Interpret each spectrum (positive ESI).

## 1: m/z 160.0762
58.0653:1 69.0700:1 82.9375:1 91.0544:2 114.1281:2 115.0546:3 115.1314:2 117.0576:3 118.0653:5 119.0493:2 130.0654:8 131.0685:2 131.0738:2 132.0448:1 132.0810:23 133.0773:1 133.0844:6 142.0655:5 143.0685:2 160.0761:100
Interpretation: Composition C10H10NO+; not identified further. Energy setting: 50.

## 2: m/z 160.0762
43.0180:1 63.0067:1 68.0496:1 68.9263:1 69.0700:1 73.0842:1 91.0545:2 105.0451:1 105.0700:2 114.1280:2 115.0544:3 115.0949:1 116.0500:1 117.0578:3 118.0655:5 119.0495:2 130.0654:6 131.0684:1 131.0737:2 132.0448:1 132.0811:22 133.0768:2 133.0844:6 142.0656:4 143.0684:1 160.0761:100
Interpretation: Composition C10H10NO+; not identified further. Energy setting: 50.

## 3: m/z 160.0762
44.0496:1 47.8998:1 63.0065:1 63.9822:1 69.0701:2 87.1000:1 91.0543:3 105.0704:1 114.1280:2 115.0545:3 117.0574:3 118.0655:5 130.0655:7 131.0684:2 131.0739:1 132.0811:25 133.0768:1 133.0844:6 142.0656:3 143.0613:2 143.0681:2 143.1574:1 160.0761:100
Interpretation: Composition C10H10NO+; not identified further. Energy setting: 50.

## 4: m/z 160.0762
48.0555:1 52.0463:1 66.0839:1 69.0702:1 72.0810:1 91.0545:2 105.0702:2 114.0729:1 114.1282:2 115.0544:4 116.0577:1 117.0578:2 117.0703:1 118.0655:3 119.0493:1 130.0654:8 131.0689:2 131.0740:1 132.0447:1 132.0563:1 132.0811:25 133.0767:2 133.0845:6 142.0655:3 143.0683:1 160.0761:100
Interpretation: Composition C10H10NO+; not identified further. Energy setting: 50.

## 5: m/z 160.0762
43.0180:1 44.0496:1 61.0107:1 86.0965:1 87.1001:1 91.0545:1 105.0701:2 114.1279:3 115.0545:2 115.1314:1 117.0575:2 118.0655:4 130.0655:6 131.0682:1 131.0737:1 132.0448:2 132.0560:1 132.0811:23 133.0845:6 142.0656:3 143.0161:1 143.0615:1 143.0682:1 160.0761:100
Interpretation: Composition C10H10NO+; not identified further. Energy setting: 50.

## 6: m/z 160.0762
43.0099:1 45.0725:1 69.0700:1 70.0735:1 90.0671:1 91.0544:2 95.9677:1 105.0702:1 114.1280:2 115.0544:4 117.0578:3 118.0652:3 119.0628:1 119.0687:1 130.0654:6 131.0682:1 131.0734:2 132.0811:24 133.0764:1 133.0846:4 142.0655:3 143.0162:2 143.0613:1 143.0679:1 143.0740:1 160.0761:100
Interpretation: Composition C10H10NO+; not identified further. Energy setting: 50.

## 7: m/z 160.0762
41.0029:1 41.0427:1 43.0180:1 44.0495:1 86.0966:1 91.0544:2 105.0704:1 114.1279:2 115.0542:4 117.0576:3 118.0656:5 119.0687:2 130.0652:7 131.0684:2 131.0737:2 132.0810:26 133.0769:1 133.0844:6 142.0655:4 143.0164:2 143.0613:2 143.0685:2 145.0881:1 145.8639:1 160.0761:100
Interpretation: Composition C10H10NO+; not identified further. Energy setting: 50.

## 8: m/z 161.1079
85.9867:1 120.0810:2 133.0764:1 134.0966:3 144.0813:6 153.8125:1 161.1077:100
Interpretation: Composition C10H13N2+; not identified further. Energy setting: 20.

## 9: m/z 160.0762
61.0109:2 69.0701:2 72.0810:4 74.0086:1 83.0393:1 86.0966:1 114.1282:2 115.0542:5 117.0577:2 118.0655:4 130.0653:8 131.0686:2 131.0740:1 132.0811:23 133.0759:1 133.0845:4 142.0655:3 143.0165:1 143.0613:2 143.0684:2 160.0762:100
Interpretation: Composition C10H10NO+; not identified further. Energy setting: 50.

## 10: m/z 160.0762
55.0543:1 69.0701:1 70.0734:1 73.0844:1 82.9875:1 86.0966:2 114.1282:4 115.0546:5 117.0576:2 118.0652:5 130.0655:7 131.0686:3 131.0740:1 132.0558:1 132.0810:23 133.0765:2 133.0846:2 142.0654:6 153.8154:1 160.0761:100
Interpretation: Composition C10H10NO+; not identified further. Energy setting: 50.

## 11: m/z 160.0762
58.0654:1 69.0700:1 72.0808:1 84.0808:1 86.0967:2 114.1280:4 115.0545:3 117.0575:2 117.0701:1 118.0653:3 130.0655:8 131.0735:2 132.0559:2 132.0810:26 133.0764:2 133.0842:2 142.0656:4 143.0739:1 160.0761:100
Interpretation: Composition C10H10NO+; not identified further. Energy setting: 50.

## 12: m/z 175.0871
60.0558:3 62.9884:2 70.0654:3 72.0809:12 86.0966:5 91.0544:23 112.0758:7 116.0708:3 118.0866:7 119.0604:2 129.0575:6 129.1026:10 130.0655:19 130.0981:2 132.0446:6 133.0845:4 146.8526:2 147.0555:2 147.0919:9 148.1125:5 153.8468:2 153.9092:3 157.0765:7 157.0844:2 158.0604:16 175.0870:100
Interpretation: Ion formula probably C10H11N2O+. Energy setting: 30.

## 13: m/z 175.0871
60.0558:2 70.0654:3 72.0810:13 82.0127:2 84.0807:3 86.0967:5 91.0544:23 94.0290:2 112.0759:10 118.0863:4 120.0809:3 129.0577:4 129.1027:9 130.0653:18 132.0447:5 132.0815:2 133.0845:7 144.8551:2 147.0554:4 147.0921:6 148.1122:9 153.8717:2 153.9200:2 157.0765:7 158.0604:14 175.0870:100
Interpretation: Ion formula probably C10H11N2O+. Energy setting: 30.

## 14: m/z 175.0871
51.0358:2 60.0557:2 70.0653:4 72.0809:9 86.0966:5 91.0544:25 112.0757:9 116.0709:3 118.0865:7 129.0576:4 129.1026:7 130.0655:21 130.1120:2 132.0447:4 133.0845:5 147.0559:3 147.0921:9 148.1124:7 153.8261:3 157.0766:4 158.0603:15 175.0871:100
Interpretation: Ion formula probably C10H11N2O+. Energy setting: 30.

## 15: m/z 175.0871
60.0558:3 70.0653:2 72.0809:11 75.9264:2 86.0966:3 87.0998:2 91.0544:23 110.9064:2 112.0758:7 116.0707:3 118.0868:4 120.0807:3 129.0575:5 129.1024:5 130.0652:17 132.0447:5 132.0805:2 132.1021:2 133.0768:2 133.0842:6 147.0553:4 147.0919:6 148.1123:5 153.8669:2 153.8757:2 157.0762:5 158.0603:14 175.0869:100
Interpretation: Ion formula probably C10H11N2O+. Energy setting: 30.

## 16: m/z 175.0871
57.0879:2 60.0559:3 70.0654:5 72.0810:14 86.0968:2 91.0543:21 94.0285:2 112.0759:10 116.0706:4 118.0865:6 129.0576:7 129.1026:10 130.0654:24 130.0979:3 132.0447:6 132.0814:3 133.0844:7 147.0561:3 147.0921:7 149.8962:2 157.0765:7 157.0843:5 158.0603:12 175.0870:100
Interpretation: Ion formula probably C10H11N2O+. Energy setting: 30.

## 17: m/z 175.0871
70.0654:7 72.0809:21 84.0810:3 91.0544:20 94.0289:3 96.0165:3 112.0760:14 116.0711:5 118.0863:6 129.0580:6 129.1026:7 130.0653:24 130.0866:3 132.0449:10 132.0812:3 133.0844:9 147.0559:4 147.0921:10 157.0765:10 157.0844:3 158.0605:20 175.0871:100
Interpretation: Not annotated. Energy setting: 30.

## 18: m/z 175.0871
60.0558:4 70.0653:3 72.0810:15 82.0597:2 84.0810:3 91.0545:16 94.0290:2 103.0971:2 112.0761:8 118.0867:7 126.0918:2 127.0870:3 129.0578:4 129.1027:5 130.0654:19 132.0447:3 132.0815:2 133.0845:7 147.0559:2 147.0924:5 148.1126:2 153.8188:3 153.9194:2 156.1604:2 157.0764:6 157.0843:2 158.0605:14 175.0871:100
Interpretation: Ion formula probably C10H11N2O+. Energy setting: 30.

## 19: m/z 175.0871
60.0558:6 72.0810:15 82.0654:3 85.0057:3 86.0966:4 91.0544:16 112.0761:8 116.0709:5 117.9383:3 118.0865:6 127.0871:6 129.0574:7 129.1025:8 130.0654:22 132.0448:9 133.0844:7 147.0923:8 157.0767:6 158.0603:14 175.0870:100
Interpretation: Ion formula probably C10H11N2O+. Energy setting: 30.

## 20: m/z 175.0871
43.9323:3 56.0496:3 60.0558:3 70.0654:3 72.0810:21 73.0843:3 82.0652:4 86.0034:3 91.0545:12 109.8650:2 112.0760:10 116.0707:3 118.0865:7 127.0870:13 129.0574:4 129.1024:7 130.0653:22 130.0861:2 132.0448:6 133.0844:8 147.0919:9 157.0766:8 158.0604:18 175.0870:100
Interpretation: Ion formula probably C10H11N2O+. Energy setting: 30.

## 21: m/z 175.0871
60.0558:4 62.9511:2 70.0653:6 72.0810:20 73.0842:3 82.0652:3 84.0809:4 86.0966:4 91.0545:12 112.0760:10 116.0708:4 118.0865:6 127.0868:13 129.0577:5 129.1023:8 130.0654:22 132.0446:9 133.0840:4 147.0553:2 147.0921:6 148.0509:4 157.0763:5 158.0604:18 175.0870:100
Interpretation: Ion formula probably C10H11N2O+. Energy setting: 30.

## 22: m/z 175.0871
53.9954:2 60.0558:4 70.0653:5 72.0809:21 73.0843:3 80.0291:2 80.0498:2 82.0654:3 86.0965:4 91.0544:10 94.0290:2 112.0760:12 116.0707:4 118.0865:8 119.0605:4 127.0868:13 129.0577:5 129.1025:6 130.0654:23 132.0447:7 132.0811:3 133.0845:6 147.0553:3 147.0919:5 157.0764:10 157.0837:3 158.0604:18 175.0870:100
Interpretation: Ion formula probably C10H11N2O+. Energy setting: 30.

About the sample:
Organism: Bacteroides uniformis
Mass spectrometer: Thermo Orbitrap Exploris 480
Preparation in this study: Cell-free culture supernatants cleaned by C18 96-well SPE, eluted with 80% acetonitrile, reconstituted in 2% acetonitrile. Reversed-phase UPLC (CORTECS T3), positive ESI, Exploris 480 PRM, quantified in Skyline.
Medium: tryptic soy broth
Material: culture supernatant
Strain: strain A1
Sample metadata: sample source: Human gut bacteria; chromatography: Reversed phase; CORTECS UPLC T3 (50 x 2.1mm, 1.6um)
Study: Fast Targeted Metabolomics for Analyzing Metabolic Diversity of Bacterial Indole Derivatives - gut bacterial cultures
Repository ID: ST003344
